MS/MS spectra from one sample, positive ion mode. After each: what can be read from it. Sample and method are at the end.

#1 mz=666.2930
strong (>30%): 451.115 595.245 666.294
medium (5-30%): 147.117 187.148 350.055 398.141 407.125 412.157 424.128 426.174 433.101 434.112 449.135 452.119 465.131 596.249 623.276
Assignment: Unknown. It comes off at 8.0 min.

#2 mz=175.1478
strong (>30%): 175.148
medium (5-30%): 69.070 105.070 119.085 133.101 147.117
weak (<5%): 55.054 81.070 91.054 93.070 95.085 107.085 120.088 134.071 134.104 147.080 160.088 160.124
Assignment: Ion formula C13H19+; adduct and structure open. It comes off at 8.3 min.
Peak formulas, by exact mass: 175.148: C13H19+ (precursor); 147.117: C11H15+ (loss of C2H4); 133.101: C10H13+ (loss of C3H6); 119.085: C9H11+ (loss of C4H8); 107.085: C8H11+ (loss of C5H8); 105.070: C8H9+ (loss of C5H10); 95.085: C7H11+ (loss of C6H8); 93.070: C7H9+ (loss of C6H10); 91.054: C7H7+ (loss of C6H12); 81.070: C6H9+ (loss of C7H10); 69.070: C5H9+ (loss of C8H10); 55.054: C4H7+ (loss of C9H12)
Ranked candidates for C13H20O [M+H-H2O]+: 2,5,5-trimethyl-1,3,6,7-tetrahydronaphthalen-2-ol, CC1(O)CC=C2C(=CCCC2(C)C)C1: 12%; CC1=CC2=CC(O)CC(C)(C)C2CC1 (in silico): 3%; none of these: 85%

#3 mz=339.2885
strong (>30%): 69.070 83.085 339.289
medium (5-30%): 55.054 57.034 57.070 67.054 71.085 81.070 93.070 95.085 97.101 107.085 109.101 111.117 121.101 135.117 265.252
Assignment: Ion formula C21H39O3+; adduct and structure open. May be an in-source fragment. It comes off at 8.0 min.
Peak formulas, by exact mass: 339.289: C21H39O3+ (precursor); 265.252: C18H33O+ (loss of C3H6O2); 135.117: C10H15+; 121.101: C9H13+; 111.117: C8H15+; 109.101: C8H13+; 107.085: C8H11+; 97.101: C7H13+; 95.085: C7H11+; 93.070: C7H9+; 83.085: C6H11+; 81.070: C6H9+; 71.085: C5H11+; 69.070: C5H9+; 67.054: C5H7+; 57.070: C4H9+; 57.034: C3H5O+; 55.054: C4H7+

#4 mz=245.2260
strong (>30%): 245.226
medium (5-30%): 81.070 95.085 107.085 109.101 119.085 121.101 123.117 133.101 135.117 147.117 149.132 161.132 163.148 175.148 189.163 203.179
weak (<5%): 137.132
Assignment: Ion formula C18H29+; adduct and structure open. It comes off at 8.2 min.
Peak formulas, by exact mass: 245.226: C18H29+ (precursor); 203.179: C15H23+ (loss of C3H6); 189.163: C14H21+ (loss of C4H8); 175.148: C13H19+ (loss of C5H10); 163.148: C12H19+ (loss of C6H10); 161.132: C12H17+ (loss of C6H12); 149.132: C11H17+ (loss of C7H12); 147.117: C11H15+ (loss of C7H14); 137.132: C10H17+ (loss of C8H12); 135.117: C10H15+ (loss of C8H14); 133.101: C10H13+ (loss of C8H16); 123.117: C9H15+ (loss of C9H14); 121.101: C9H13+ (loss of C9H16); 119.085: C9H11+ (loss of C9H18); 109.101: C8H13+ (loss of C10H16); 107.085: C8H11+ (loss of C10H18); 95.085: C7H11+ (loss of C11H18); 81.070: C6H9+ (loss of C12H20)

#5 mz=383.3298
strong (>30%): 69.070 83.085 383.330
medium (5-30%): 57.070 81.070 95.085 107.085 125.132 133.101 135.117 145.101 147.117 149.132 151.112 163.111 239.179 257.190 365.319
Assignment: Ion formula C27H43O+; adduct and structure open. It comes off at 8.1 min.
Peak formulas, by exact mass: 383.330: C27H43O+ (precursor); 365.319: C27H41+ (loss of H2O); 257.190: C18H25O+ (loss of C9H18); 239.179: C18H23+ (loss of C9H20O); 163.111: C11H15O+; 151.112: C10H15O+; 149.132: C11H17+; 147.117: C11H15+; 145.101: C11H13+; 135.117: C10H15+; 133.101: C10H13+; 125.132: C9H17+; 107.085: C8H11+; 95.085: C7H11+; 83.085: C6H11+; 81.070: C6H9+; 69.070: C5H9+; 57.070: C4H9+

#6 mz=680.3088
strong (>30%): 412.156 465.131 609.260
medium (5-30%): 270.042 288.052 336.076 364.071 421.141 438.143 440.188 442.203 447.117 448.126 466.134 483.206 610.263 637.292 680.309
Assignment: Unassigned. It comes off at 8.0 min.

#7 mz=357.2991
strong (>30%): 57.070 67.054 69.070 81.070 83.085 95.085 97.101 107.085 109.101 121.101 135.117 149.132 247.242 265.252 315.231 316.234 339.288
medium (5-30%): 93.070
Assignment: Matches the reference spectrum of MG 18:1: C21H40O4, ion [M+H]+. It comes off at 8.0 min.
Peak formulas, by exact mass: 339.288: C21H39O3+ (loss of H2O); 265.252: C18H33O+ (loss of C3H8O3); 247.242: C18H31+ (loss of C3H10O4); 149.132: C11H17+; 135.117: C10H15+; 121.101: C9H13+; 109.101: C8H13+; 107.085: C8H11+; 97.101: C7H13+; 95.085: C7H11+; 93.070: C7H9+; 83.085: C6H11+; 81.070: C6H9+; 69.070: C5H9+; 67.054: C5H7+; 57.070: C4H9+

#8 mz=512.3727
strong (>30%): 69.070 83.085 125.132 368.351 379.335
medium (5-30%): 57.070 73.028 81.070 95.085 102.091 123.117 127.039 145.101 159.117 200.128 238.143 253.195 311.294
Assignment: Best ion formula, uncertain: C32H50NO4+. It comes off at 8.1 min.
Peak formulas, by exact mass: 379.335: C28H43+ (loss of C4H7NO4); 311.294: C20H39O2+; 253.195: C19H25+; 238.143: C13H20NO3+; 200.128: C10H18NO3+; 159.117: C12H15+; 145.101: C11H13+; 127.039: C6H7O3+; 125.132: C9H17+; 123.117: C9H15+; 102.091: C5H12NO+; 95.085: C7H11+; 83.085: C6H11+; 81.070: C6H9+; 73.028: C3H5O2+; 69.070: C5H9+; 57.070: C4H9+

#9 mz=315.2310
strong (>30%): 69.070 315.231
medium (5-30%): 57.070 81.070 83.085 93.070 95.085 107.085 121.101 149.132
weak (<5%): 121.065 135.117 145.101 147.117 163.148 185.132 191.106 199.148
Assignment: Ion formula C21H31O2+; adduct and structure open. It comes off at 8.1 min.
Peak formulas, by exact mass: 315.231: C21H31O2+ (precursor); 199.148: C15H19+ (loss of C6H12O2); 191.106: C12H15O2+ (loss of C9H16); 185.132: C14H17+ (loss of C7H14O2); 163.148: C12H19+ (loss of C9H12O2); 149.132: C11H17+ (loss of C10H14O2); 147.117: C11H15+ (loss of C10H16O2); 145.101: C11H13+ (loss of C10H18O2); 135.117: C10H15+ (loss of C11H16O2); 121.101: C9H13+ (loss of C12H18O2); 121.065: C8H9O+ (loss of C13H22O); 107.085: C8H11+; 95.085: C7H11+; 93.070: C7H9+; 83.085: C6H11+; 81.070: C6H9+; 69.070: C5H9+; 57.070: C4H9+

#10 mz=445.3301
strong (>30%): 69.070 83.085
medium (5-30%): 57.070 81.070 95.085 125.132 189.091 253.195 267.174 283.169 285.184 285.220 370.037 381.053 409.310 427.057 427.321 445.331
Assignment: Ion formula C28H45O4+; adduct and structure open. It comes off at 8.2 min.
Peak formulas, by exact mass: 445.331: C28H45O4+ (precursor); 427.321: C28H43O3+ (loss of H2O); 409.310: C28H41O2+ (loss of 2 H2O); 285.220: C20H29O+ (loss of C8H16O3); 285.184: C19H25O2+ (loss of C9H20O2); 253.195: C19H25+ (loss of C9H20O4); 189.091: C12H13O2+; 125.132: C9H17+; 95.085: C7H11+; 83.085: C6H11+; 81.070: C6H9+; 69.070: C5H9+; 57.070: C4H9+

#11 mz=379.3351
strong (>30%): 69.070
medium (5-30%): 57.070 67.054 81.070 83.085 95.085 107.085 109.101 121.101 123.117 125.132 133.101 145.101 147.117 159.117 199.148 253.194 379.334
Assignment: Ion formula C28H43+; adduct and structure open. Class: Steroids and steroid derivatives. It comes off at 8.2 min.
Peak formulas, by exact mass: 379.334: C28H43+ (precursor); 253.194: C19H25+ (loss of C9H18); 199.148: C15H19+ (loss of C13H24); 159.117: C12H15+; 147.117: C11H15+; 145.101: C11H13+; 133.101: C10H13+; 125.132: C9H17+; 123.117: C9H15+; 121.101: C9H13+; 109.101: C8H13+; 107.085: C8H11+; 95.085: C7H11+; 83.085: C6H11+; 81.070: C6H9+; 69.070: C5H9+; 67.054: C5H7+; 57.070: C4H9+
Ranked candidates: Ergosterol, CC(C)C(C)C=CC(C)C1CCC2C3=CC=C4CC(O)CCC4(C)C3CCC21C as [M+H-H2O]+: 26%; CC(C)C(C)C=CC(C)C1CCC2C3C(O)C=C4CC(O)CCC4(C)C3CCC12C as [M+H-2H2O]+: 8%; CC1=C(C=CC2=CCCC3(C)C2CCC3C(C)C=CC(C)C(C)C)CC(O)CC1 as [M+H-H2O]+: 4%; ergosta-7,22-diene-3beta,6beta-diol, CC(C)C(C)C=CC(C)C1CCC2C3=CC(O)C4CC(O)CCC4(C)C3CCC21C as [M+H-2H2O]+: 3%; none of these: 59%

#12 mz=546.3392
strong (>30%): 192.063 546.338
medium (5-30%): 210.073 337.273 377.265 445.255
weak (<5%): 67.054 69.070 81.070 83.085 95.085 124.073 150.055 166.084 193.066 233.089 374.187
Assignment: Ion C29H49NNaO7+, likely [M+Na]+ of C29H49NO7; structure open. It comes off at 8.3 min.
Peak formulas, by exact mass: 546.338: C29H49NNaO7+ (precursor); 445.255: C24H38NaO6+ (loss of C5H11NO); 377.265: C21H38NaO4+ (loss of C8H11NO3); 337.273: C21H37O3+; 210.073: C8H13NNaO4+; 192.063: C8H11NNaO3+; 95.085: C7H11+; 81.070: C6H9+; 69.070: C5H9+

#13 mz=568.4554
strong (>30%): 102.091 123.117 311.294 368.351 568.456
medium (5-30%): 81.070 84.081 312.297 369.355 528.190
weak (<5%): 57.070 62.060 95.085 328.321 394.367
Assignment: Ion C33H62NO6+, likely [M+H]+ of C33H61NO6; structure open. Class: Fatty Acyls. It comes off at 8.3 min.
Peak formulas, by exact mass: 568.456: C33H62NO6+ (precursor); 394.367: C25H48NO2+ (loss of C8H14O4); 368.351: C23H46NO2+; 311.294: C20H39O2+; 123.117: C9H15+; 102.091: C5H12NO+; 84.081: C5H10N+; 81.070: C6H9+; 62.060: C2H8NO+
Ranked candidates for C33H61NO6 [M+H]+: CCCCCCCCCCCCCCCCCC(=O)OCCN1C(C)(C)CC(OC(=O)CCC(=O)O)CC1(C)C (in silico): 22%; none of these: 78%

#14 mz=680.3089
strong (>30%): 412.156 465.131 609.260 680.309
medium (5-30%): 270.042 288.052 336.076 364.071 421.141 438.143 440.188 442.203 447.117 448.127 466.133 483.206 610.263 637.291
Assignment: No annotation. It comes off at 8.2 min.

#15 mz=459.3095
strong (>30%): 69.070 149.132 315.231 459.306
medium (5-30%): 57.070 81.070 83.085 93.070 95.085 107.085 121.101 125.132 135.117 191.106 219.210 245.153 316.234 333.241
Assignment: Unknown. It comes off at 8.1 min.

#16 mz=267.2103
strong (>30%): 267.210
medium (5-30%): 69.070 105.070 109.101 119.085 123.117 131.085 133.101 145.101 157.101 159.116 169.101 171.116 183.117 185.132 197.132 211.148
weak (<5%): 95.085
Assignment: Ion formula C20H27+; adduct and structure open. It comes off at 8.3 min.
Peak formulas, by exact mass: 267.210: C20H27+ (precursor); 211.148: C16H19+ (loss of C4H8); 197.132: C15H17+ (loss of C5H10); 185.132: C14H17+ (loss of C6H10); 183.117: C14H15+ (loss of C6H12); 171.116: C13H15+ (loss of C7H12); 169.101: C13H13+ (loss of C7H14); 159.116: C12H15+ (loss of C8H12); 157.101: C12H13+ (loss of C8H14); 145.101: C11H13+ (loss of C9H14); 133.101: C10H13+ (loss of C10H14); 131.085: C10H11+ (loss of C10H16); 123.117: C9H15+ (loss of C11H12); 119.085: C9H11+ (loss of C11H16); 109.101: C8H13+ (loss of C12H14); 105.070: C8H9+ (loss of C12H18); 95.085: C7H11+ (loss of C13H16); 69.070: C5H9+ (loss of C15H18)

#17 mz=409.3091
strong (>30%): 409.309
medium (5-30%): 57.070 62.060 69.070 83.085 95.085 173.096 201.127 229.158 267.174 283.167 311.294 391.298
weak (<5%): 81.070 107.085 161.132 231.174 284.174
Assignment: Ion formula C28H41O2+; adduct and structure open. It comes off at 8.3 min.
Peak formulas, by exact mass: 409.309: C28H41O2+ (precursor); 391.298: C28H39O+ (loss of H2O); 267.174: C19H23O+ (loss of C9H18O); 231.174: C16H23O+ (loss of C12H18O); 229.158: C16H21O+ (loss of C12H20O); 201.127: C14H17O+; 173.096: C12H13O+; 161.132: C12H17+; 107.085: C8H11+; 95.085: C7H11+; 83.085: C6H11+; 81.070: C6H9+; 69.070: C5H9+; 57.070: C4H9+

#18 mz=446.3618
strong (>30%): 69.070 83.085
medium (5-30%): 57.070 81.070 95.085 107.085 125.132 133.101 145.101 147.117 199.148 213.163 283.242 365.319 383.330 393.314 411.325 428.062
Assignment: Ion C28H48NO3+, likely [M+NH4]+ of C28H44O3; structure open. It comes off at 8.1 min.
Peak formulas, by exact mass: 411.325: C28H43O2+ (loss of H2O + NH3); 393.314: C28H41O+ (loss of 2 H2O + NH3); 383.330: C27H43O+ (loss of CH5NO2); 365.319: C27H41+ (loss of CH7NO3); 283.242: C21H31+ (loss of C7H17NO3); 213.163: C16H21+; 199.148: C15H19+; 147.117: C11H15+; 145.101: C11H13+; 133.101: C10H13+; 125.132: C9H17+; 107.085: C8H11+; 95.085: C7H11+; 83.085: C6H11+; 81.070: C6H9+; 69.070: C5H9+; 57.070: C4H9+
Ranked candidates for C28H44O3 [M+NH4]+: Ergosterol peroxide, CC(C)C(C)C=CC(C)C1CCC2C1(C)CCC1C23C=CC2(CC(O)CCC12C)OO3: 30%; none of these: 70%

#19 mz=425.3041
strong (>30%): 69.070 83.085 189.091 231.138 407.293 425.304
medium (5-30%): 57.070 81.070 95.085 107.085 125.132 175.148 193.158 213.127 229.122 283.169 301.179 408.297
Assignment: Ion formula C28H41O3+; adduct and structure open. It comes off at 8.0 min.
Peak formulas, by exact mass: 425.304: C28H41O3+ (precursor); 407.293: C28H39O2+ (loss of H2O); 301.179: C19H25O3+ (loss of C9H16); 283.169: C19H23O2+ (loss of C9H18O); 231.138: C15H19O2+ (loss of C13H22O); 229.122: C15H17O2+ (loss of C13H24O); 213.127: C15H17O+; 193.158: C13H21O+; 189.091: C12H13O2+; 175.148: C13H19+; 125.132: C9H17+; 107.085: C8H11+; 95.085: C7H11+; 83.085: C6H11+; 81.070: C6H9+; 69.070: C5H9+; 57.070: C4H9+

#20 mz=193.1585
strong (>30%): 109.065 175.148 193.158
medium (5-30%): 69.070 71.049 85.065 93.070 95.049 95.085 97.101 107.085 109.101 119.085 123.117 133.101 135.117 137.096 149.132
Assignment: Ion formula C13H21O+; adduct and structure open. It comes off at 8.3 min.
Peak formulas, by exact mass: 193.158: C13H21O+ (precursor); 175.148: C13H19+ (loss of H2O); 149.132: C11H17+ (loss of C2H4O); 137.096: C9H13O+ (loss of C4H8); 135.117: C10H15+ (loss of C3H6O); 133.101: C10H13+ (loss of C3H8O); 123.117: C9H15+ (loss of C4H6O); 119.085: C9H11+ (loss of C4H10O); 109.101: C8H13+ (loss of C5H8O); 109.065: C7H9O+ (loss of C6H12); 107.085: C8H11+ (loss of C5H10O); 97.101: C7H13+ (loss of C6H8O); 95.085: C7H11+ (loss of C6H10O); 95.049: C6H7O+ (loss of C7H14); 93.070: C7H9+ (loss of C6H12O); 85.065: C5H9O+ (loss of C8H12); 71.049: C4H7O+ (loss of C9H14); 69.070: C5H9+ (loss of C8H12O)
Ranked candidates for C13H20O [M+H]+: Ionone, CC(=O)C=CC1C(C)=CCCC1(C)C: 39%; pseudoionone, CC(=O)C=CC=C(C)CCC=C(C)C: 10%; 7-methyl-4-propan-2-yl-1,3,3a,4,5,7a-hexahydroinden-2-one, CC1=CCC(C(C)C)C2CC(=O)CC12: 4%; none of these: 47%

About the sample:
Source: Alternaria
MS platform: Q Exactive
Material: fungal culture extract
Method: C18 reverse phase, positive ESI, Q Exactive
Extract: ethyl acetate
Time: 3 weeks
Title: Chemical and Genetic Fungal Diversity
Repository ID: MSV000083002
